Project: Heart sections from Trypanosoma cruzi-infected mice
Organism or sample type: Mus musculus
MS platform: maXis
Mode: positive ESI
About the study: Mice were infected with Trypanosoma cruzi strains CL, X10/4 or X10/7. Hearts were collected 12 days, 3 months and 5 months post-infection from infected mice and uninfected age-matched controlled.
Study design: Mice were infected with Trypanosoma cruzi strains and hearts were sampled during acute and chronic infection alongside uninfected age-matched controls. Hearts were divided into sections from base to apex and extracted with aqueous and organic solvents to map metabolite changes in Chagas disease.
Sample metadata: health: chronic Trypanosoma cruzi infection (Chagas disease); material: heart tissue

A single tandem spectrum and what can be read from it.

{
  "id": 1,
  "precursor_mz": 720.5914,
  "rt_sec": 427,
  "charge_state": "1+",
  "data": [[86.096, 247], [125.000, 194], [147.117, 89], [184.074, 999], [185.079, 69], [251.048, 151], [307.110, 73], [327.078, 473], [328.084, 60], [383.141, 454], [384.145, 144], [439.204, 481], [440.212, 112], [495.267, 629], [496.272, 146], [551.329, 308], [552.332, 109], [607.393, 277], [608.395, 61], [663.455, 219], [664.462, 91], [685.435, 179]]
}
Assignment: ether phosphatidylcholine; PC O-32:0; C40H82NO7P; [M+H]+.
Peak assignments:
  86.096 = C5H12N+
  147.117 = C11H15+
